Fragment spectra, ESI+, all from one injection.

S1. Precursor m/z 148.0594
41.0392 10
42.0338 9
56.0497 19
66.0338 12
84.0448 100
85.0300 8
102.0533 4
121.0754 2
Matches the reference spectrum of glutamic acid. Formula C5H9NO4, ion [M+H]+, structure NC(CCC(=O)O)C(=O)O. Belongs to Organic acids and derivatives / Carboxylic acids and derivatives. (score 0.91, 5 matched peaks). Elutes at 2284 s.
Peak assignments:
- 84.0448: C4H6NO+ (CH2O2 + H2O lost)
- 56.0497: C3H6N+ (C2H4O4 lost)
- 41.0392: C3H5+

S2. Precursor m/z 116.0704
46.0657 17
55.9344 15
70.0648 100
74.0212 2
Likely formula C5H9NO2 ([M+H]+, ion C5H10NO2+). Class: Carboxylic acids and derivatives. Elutes at 2285 s.
Peak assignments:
- 70.0648: C4H8N+ (CH2O2 lost)
- 46.0657: C2H8N+ (C3H2O2 lost)
Candidates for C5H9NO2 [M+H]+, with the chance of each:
- Proline, O=C(O)C1CCCN1 0.36
- Allylglycine, C=CCC(N)C(=O)O 0.06
- none of these 0.58

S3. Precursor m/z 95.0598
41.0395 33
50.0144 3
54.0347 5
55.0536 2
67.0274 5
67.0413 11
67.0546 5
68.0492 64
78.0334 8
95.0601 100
Likely formula C5H6N2 ([M+H]+, ion C5H7N2+). Elutes at 2288 s.
Peak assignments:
- 95.0601: C5H7N2+ precursor
- 78.0334: C5H4N+ (NH3 lost)
- 68.0492: C4H6N+ (HCN lost)
- 54.0347: C3H4N+ (C2H3N lost)
- 41.0395: C3H5+ (C2H2N2 lost)

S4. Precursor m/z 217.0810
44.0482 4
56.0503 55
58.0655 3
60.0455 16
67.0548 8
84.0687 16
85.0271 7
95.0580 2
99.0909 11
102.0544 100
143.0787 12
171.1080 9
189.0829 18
Likely formula C8H12N2O5 ([M+H]+, ion C8H13N2O5+). Class: Carboxylic acids and derivatives. Elutes at 2292 s.
Peak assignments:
- 102.0544: C4H8NO2+
- 99.0909: C5H11N2+
- 67.0548: C5H7+
- 60.0455: C2H6NO+
- 56.0503: C3H6N+
Candidates, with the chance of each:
- 2-[4-(carboxymethyl)-3-oxopiperazin-1-yl]acetic acid, O=C(O)CN1CCN(CC(=O)O)C(=O)C1 as [M+H]+ 0.39
- Ethylenediaminetriacetic acid, O=C(O)CNCCN(CC(=O)O)CC(=O)O as [M+H-H2O]+ 0.10
- none of these 0.51

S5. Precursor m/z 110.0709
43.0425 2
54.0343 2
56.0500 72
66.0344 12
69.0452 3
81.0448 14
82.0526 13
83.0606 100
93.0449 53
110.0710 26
Likely formula C5H7N3 ([M+H]+, ion C5H8N3+). Elutes at 2295 s.
Peak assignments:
- 110.0710: C5H8N3+ precursor
- 93.0449: C5H5N2+ (NH3 lost)
- 83.0606: C4H7N2+ (HCN lost)
- 81.0448: C4H5N2+ (CH3N lost)
- 66.0344: C4H4N+ (CH4N2 lost)
- 56.0500: C3H6N+ (C2H2N2 lost)
Candidates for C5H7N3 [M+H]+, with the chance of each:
- 2-(1H-imidazol-5-yl)ethenamine, NC=Cc1cnc[nH]1 0.07
- 3,4-diaminopyridine, N=c1cc[nH]cc1N 0.04
- none of these 0.89

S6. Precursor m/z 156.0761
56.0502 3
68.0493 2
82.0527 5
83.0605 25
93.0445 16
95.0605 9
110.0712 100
Level 2: histidine | C6H9N3O2 | [M+H]+ | NC(Cc1c[nH]cn1)C(=O)O. Compound class: Carboxylic acids and derivatives. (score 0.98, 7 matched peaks). Elutes at 2303 s.
Peak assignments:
- 110.0712: C5H8N3+ histidine immonium
- 95.0605: C5H7N2+ (CH3NO2 lost)
- 93.0445: C5H5N2+ (CH5NO2 lost)
- 83.0605: C4H7N2+ (piece *Cc1c[nH]cn1)
- 68.0493: C4H6N+ (C2H4N2O2 lost)
- 56.0502: C3H6N+

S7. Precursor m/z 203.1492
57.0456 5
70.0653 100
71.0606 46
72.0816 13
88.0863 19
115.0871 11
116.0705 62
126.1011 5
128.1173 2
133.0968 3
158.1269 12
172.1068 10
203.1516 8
[M+H]+ of Symmetric dimethylarginine (C8H18N4O2); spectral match. CN=C(NC)NCCCC(N)C(=O)O. (Organic acids and derivatives / Carboxylic acids and derivatives). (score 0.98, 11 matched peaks). Elutes at 2305 s.
Peak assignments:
- 203.1516: C8H19N4O2+ precursor
- 172.1068: C7H14N3O2+ (CH5N lost)
- 133.0968: C5H13N2O2+ (piece *NCCCC(N)C(=O)O)
- 116.0705: C5H10NO2+ (piece *CCCC(N)C(=O)O)
- 115.0871: C5H11N2O+ (C3H8N2O lost)
- 88.0863: C3H10N3+
- 72.0816: C4H10N+
- 71.0606: C3H7N2+
- 70.0653: C4H8N+
- 57.0456: C2H5N2+

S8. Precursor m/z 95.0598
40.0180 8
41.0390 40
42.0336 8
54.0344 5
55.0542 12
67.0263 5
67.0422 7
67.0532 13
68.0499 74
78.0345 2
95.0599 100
Likely formula C5H6N2 ([M+H]+, ion C5H7N2+). Elutes at 2322 s.
Peak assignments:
- 95.0599: C5H7N2+ precursor
- 68.0499: C4H6N+ (HCN lost)
- 55.0542: C4H7+ (CN2 lost)
- 54.0344: C3H4N+ (C2H3N lost)
- 42.0336: C2H4N+ (C3H3N lost)
- 41.0390: C3H5+ (C2H2N2 lost)
- 40.0180: C2H2N+ (C3H5N lost)

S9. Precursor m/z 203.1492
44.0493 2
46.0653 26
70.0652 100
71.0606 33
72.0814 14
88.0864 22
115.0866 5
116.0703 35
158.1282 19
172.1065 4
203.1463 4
Likely formula C8H18N4O2 ([M+H]+, ion C8H19N4O2+). Class: Carboxylic acids and derivatives. Elutes at 2337 s.
Peak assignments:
- 158.1282: C7H16N3O+ (CH3NO lost)
- 116.0703: C5H10NO2+ (C3H9N3 lost)
- 115.0866: C5H11N2O+ (C3H8N2O lost)
- 88.0864: C3H10N3+
- 72.0814: C4H10N+
- 71.0606: C3H7N2+
- 70.0652: C4H8N+
- 46.0653: C2H8N+

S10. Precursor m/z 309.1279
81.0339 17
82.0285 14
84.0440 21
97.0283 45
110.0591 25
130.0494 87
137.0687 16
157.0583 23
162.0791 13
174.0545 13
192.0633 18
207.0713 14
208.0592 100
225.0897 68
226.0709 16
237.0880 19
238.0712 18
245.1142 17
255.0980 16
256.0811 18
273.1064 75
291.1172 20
Likely formula C11H20N2O8 ([M+H]+, ion C11H21N2O8+). Class: Carboxylic acids and derivatives. Elutes at 2346 s.
Peak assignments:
- 291.1172: C11H19N2O7+ (H2O lost)
- 273.1064: C11H17N2O6+ (2 H2O lost)
- 256.0811: C11H14NO6+ (2 H2O + NH3 lost)
- 255.0980: C11H15N2O5+ (3 H2O lost)
- 245.1142: C10H17N2O5+ (CH2O2 + H2O lost)
- 238.0712: C11H12NO5+ (H9NO3 lost)
- 237.0880: C11H13N2O4+ (H8O4 lost)
- 226.0709: C10H12NO5+ (CH9NO3 lost)
- 208.0592: C10H10NO4+
- 174.0545: C10H8NO2+
- 162.0791: C9H10N2O+•
- 130.0494: C5H8NO3+
- 110.0591: C6H8NO+
- 97.0283: C5H5O2+
- 84.0440: C4H6NO+
- 82.0285: C4H4NO+
- 81.0339: C5H5O+
Candidates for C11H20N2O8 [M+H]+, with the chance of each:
- NC(=O)CCC(NCC(=O)C(O)C(O)C(O)CO)C(=O)O 0.45
- NC(=O)CCC(NC(C=O)C(O)C(O)C(O)CO)C(=O)O (in silico) 0.03
- none of these 0.52

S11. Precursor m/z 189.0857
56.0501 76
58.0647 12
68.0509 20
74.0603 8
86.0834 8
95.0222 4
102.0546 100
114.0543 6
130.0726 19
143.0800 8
Likely formula C7H12N2O4 ([M+H]+, ion C7H13N2O4+). Class: Carboxylic acids and derivatives. Elutes at 2348 s.
Peak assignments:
- 114.0543: C5H8NO2+ (C2H5NO2 lost)
- 102.0546: C4H8NO2+ (C3H5NO2 lost)
- 74.0603: C3H8NO+
- 58.0647: C3H8N+
- 56.0501: C3H6N+
Candidates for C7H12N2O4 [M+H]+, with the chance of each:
- 2-[3-(carboxymethyl)imidazolidin-1-yl]acetic acid, O=C(O)CN1CCN(CC(=O)O)C1 0.36
- none of these 0.64

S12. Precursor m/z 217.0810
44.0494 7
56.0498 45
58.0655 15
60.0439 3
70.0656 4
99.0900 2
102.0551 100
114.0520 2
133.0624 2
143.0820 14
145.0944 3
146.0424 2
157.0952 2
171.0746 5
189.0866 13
Likely formula C8H12N2O5 ([M+H]+, ion C8H13N2O5+). Class: Carboxylic acids and derivatives. Elutes at 2352 s.
Peak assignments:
- 189.0866: C7H13N2O4+ (CO lost)
- 143.0820: C6H11N2O2+ (C2H2O3 lost)
- 102.0551: C4H8NO2+
- 70.0656: C4H8N+
- 58.0655: C3H8N+
- 56.0498: C3H6N+
- 44.0494: C2H6N+
Candidates, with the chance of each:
- 2-[4-(carboxymethyl)-3-oxopiperazin-1-yl]acetic acid, O=C(O)CN1CCN(CC(=O)O)C(=O)C1 as [M+H]+ 0.39
- Ethylenediaminetriacetic acid, O=C(O)CNCCN(CC(=O)O)CC(=O)O as [M+H-H2O]+ 0.10
- none of these 0.51

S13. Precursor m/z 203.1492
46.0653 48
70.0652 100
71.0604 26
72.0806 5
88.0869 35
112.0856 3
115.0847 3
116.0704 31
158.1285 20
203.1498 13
Likely formula C8H18N4O2 ([M+H]+, ion C8H19N4O2+). Class: Carboxylic acids and derivatives. Elutes at 2372 s.
Peak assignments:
- 203.1498: C8H19N4O2+ precursor
- 158.1285: C7H16N3O+ (CH3NO lost)
- 116.0704: C5H10NO2+ (C3H9N3 lost)
- 88.0869: C3H10N3+
- 72.0806: C4H10N+
- 71.0604: C3H7N2+
- 70.0652: C4H8N+
- 46.0653: C2H8N+

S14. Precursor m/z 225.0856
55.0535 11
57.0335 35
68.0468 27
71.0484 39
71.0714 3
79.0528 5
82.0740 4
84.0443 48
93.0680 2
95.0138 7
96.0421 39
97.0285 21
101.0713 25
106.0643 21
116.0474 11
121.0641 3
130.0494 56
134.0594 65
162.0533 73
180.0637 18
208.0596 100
Likely formula C10H12N2O4 ([M+H]+, ion C10H13N2O4+). Class: Carboxylic acids and derivatives. Elutes at 2377 s.
Peak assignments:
- 208.0596: C10H10NO4+ (NH3 lost)
- 134.0594: C8H8NO+ (C2H5NO3 lost)
- 130.0494: C5H8NO3+ (C5H5NO lost)
- 106.0643: C7H8N+
- 101.0713: C4H9N2O+
- 97.0285: C5H5O2+
- 95.0138: C5H3O2+
- 84.0443: C4H6NO+
- 71.0484: C4H7O+
- 57.0335: C3H5O+
- 55.0535: C4H7+
Candidates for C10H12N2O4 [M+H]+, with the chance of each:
- NC(=O)CCC(N=Cc1ccco1)C(=O)O (in silico) 0.19
- none of these 0.81

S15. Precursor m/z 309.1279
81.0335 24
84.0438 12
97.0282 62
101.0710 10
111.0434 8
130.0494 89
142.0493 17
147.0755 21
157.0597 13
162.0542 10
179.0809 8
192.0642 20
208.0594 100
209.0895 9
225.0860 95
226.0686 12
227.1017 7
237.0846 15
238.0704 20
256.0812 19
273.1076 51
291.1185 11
Likely formula C11H20N2O8 ([M+H]+, ion C11H21N2O8+). Class: Carboxylic acids and derivatives. Elutes at 2378 s.
Peak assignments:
- 291.1185: C11H19N2O7+ (H2O lost)
- 273.1076: C11H17N2O6+ (2 H2O lost)
- 256.0812: C11H14NO6+ (2 H2O + NH3 lost)
- 238.0704: C11H12NO5+ (H9NO3 lost)
- 227.1017: C10H15N2O4+ (CH6O4 lost)
- 225.0860: C10H13N2O4+ (CH8O4 lost)
- 208.0594: C10H10NO4+
- 192.0642: C10H10NO3+
- 179.0809: C9H11N2O2+
- 162.0542: C9H8NO2+
- 157.0597: C6H9N2O3+
- 147.0755: C5H11N2O3+
- 142.0493: C6H8NO3+
- 130.0494: C5H8NO3+
- 111.0434: C6H7O2+
- 101.0710: C4H9N2O+
- 97.0282: C5H5O2+
- 84.0438: C4H6NO+
- 81.0335: C5H5O+
Candidates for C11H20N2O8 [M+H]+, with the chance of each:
- NC(=O)CCC(NCC(=O)C(O)C(O)C(O)CO)C(=O)O 0.45
- NC(=O)CCC(NC(C=O)C(O)C(O)C(O)CO)C(=O)O (in silico) 0.03
- none of these 0.52

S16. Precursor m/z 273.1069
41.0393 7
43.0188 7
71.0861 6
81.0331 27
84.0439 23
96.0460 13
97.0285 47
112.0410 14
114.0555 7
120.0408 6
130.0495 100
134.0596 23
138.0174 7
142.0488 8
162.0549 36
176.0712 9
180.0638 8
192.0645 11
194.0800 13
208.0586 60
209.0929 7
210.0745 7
Composition C11H17N2O6+; not identified further. Class: Carboxylic acids and derivatives. Elutes at 2389 s.
Peak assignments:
- 210.0745: C10H12NO4+ (CH5NO2 lost)
- 209.0929: C10H13N2O3+ (CH2O2 + H2O lost)
- 208.0586: C10H10NO4+ (CH7NO2 lost)
- 194.0800: C10H12NO3+ (CH5NO3 lost)
- 192.0645: C10H10NO3+ (CH7NO3 lost)
- 176.0712: C10H10NO2+ (CH7NO4 lost)
- 162.0549: C9H8NO2+
- 142.0488: C6H8NO3+
- 138.0174: C6H4NO3+
- 134.0596: C8H8NO+
- 130.0495: C5H8NO3+
- 114.0555: C5H8NO2+
- 97.0285: C5H5O2+
- 84.0439: C4H6NO+
- 81.0331: C5H5O+
- 71.0861: C5H11+
- 43.0188: C2H3O+
- 41.0393: C3H5+

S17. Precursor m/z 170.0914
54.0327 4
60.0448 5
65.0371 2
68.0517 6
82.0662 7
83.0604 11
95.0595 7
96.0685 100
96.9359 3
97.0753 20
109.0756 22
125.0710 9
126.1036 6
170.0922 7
Neutral formula C7H11N3O2 ([M+H]+); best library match 3-methylhistidine, SMILES Cn1cncc1CC(N)C(=O)O. A positional isomer or stereoisomer could give the same spectrum. Belongs to Carboxylic acids and derivatives. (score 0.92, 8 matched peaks). Elutes at 2459 s.
Peak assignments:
- 170.0922: C7H12N3O2+ precursor
- 126.1036: C6H12N3+ (CO2 lost)
- 125.0710: C6H9N2O+ (CH3NO lost)
- 109.0756: C6H9N2+ (CH3NO2 lost)
- 97.0753: C5H9N2+ (piece *Cc1cncn1C)
- 95.0595: C5H7N2+ (piece *Cc1cncn1C)
- 83.0604: C4H7N2+ (piece *c1cncn1C)

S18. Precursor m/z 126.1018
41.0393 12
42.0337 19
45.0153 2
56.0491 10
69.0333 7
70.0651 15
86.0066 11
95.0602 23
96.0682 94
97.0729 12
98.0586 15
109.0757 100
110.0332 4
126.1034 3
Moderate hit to 3-methylhistamine, Cn1cncc1CCN; C6H11N3 as [M+H]+. The formula is firmer than the structure. Compound class: Organoheterocyclic compounds > Azoles. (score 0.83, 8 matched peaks). Elutes at 2475 s.
Peak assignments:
- 126.1034: C6H12N3+ precursor
- 109.0757: C6H9N2+ (NH3 lost)
- 95.0602: C5H7N2+ (CH5N lost)
- 70.0651: C4H8N+ (C2H4N2 lost)
- 56.0491: C3H6N+ (C3H6N2 lost)
- 42.0337: C2H4N+ (C4H8N2 lost)
- 41.0393: C3H5+ (C3H7N3 lost)

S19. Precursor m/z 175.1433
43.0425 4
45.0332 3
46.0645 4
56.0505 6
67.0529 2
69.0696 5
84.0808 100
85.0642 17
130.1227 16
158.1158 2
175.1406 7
Level 2: N6,N6-Dimethyllysine | C8H18N2O2 | [M+H]+ | CN(C)CCCCC(N)C(=O)O A positional isomer or stereoisomer could give the same spectrum. Compound class: Carboxylic acids and derivatives. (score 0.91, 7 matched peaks). Elutes at 2480 s.
Peak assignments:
- 130.1227: C7H16NO+ (CH3NO lost)
- 85.0642: C5H9O+ (C3H10N2O lost)
- 84.0808: C5H10N+ (C3H9NO2 lost)
- 56.0505: C3H6N+
- 46.0645: C2H8N+

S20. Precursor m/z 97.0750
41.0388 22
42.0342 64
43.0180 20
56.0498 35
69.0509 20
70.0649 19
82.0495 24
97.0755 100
Composition C5H9N2+; not identified further. Elutes at 2485 s.
Peak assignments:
- 97.0755: C5H9N2+ precursor
- 70.0649: C4H8N+ (HCN lost)
- 56.0498: C3H6N+ (C2H3N lost)
- 42.0342: C2H4N+ (C3H5N lost)
- 41.0388: C3H5+ (C2H4N2 lost)

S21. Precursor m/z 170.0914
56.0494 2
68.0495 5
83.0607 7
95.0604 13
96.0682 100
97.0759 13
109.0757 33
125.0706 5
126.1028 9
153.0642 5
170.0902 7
3-methylhistidine, C7H11N3O2, [M+H]+, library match (level 2). SMILES Cn1cncc1CC(N)C(=O)O. (Organic acids and derivatives > Carboxylic acids and derivatives). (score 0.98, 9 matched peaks). Elutes at 2492 s.
Peak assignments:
- 170.0902: C7H12N3O2+ precursor
- 126.1028: C6H12N3+ (CO2 lost)
- 125.0706: C6H9N2O+ (CH3NO lost)
- 109.0757: C6H9N2+ (CH3NO2 lost)
- 97.0759: C5H9N2+ (piece *Cc1cncn1C)
- 95.0604: C5H7N2+ (piece *Cc1cncn1C)
- 83.0607: C4H7N2+ (piece *c1cncn1C)
- 68.0495: C4H6N+

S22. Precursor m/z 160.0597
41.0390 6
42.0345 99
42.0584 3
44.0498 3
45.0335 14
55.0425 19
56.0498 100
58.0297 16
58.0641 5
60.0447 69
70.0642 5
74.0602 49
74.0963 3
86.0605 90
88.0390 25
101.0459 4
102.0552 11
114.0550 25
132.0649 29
Composition C6H10NO4+; not identified further. Class: Carboxylic acids and derivatives. Elutes at 2499 s.
Peak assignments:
- 132.0649: C5H10NO3+ (CO lost)
- 114.0550: C5H8NO2+ (CH2O2 lost)
- 102.0552: C4H8NO2+ (C2H2O2 lost)
- 88.0390: C3H6NO2+ (C3H4O2 lost)
- 86.0605: C4H8NO+ (C2H2O3 lost)
- 74.0602: C3H8NO+ (C3H2O3 lost)
- 70.0642: C4H8N+ (C2H2O4 lost)
- 60.0447: C2H6NO+
- 58.0641: C3H8N+
- 58.0297: C2H4NO+
- 56.0498: C3H6N+
- 45.0335: C2H5O+
- 42.0345: C2H4N+
- 41.0390: C3H5+

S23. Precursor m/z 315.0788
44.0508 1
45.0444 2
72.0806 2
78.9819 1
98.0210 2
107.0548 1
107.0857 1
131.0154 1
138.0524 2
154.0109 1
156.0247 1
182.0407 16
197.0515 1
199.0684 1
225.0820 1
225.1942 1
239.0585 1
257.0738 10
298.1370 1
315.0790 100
Formula C10H16N2O8, ion [M+Na]+. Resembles EDTA (O=C(O)CN(CCN(CC(=O)O)CC(=O)O)CC(=O)O) but not peak for peak; possibly an isomer. Class: Carboxylic acids and derivatives. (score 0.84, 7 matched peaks). Elutes at 2529 s.
Peak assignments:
- 315.0790: C10H16N2NaO8+ precursor
- 257.0738: C8H14N2NaO6+ (C2H2O2 lost)
- 154.0109: C4H5NNaO4+
- 138.0524: C5H9NNaO2+
- 72.0806: C4H10N+

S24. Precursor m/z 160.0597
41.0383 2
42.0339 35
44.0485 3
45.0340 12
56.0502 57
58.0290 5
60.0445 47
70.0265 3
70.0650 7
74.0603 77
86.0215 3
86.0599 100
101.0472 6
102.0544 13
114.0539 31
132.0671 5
Composition C6H10NO4+; not identified further. Class: Carboxylic acids and derivatives. Elutes at 2532 s.
Peak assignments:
- 114.0539: C5H8NO2+ (CH2O2 lost)
- 102.0544: C4H8NO2+ (C2H2O2 lost)
- 86.0599: C4H8NO+ (C2H2O3 lost)
- 74.0603: C3H8NO+ (C3H2O3 lost)
- 70.0650: C4H8N+ (C2H2O4 lost)
- 60.0445: C2H6NO+
- 58.0290: C2H4NO+
- 56.0502: C3H6N+
- 45.0340: C2H5O+
- 42.0339: C2H4N+

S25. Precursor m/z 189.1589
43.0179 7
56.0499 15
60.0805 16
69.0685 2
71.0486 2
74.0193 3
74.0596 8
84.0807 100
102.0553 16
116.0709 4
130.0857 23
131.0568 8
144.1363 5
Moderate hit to Nepsilon,nepsilon,nepsilon-trimethyllysine, C[N+](C)(C)CCCCC(N)C(=O)[O-]; C9H20N2O2 as [M+H]+. The formula is firmer than the structure. Class: Organic acids and derivatives / Carboxylic acids and derivatives. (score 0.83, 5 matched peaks). Elutes at 2547 s.
Peak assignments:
- 130.0857: C6H12NO2+ (C3H9N lost)
- 84.0807: C5H10N+
- 60.0805: C3H10N+
- 56.0499: C3H6N+

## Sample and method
Source: Homo sapiens
Mass spectrometer: 6545 Q-TOF LC/MS
Sample: dose: 12 uL injection
Title: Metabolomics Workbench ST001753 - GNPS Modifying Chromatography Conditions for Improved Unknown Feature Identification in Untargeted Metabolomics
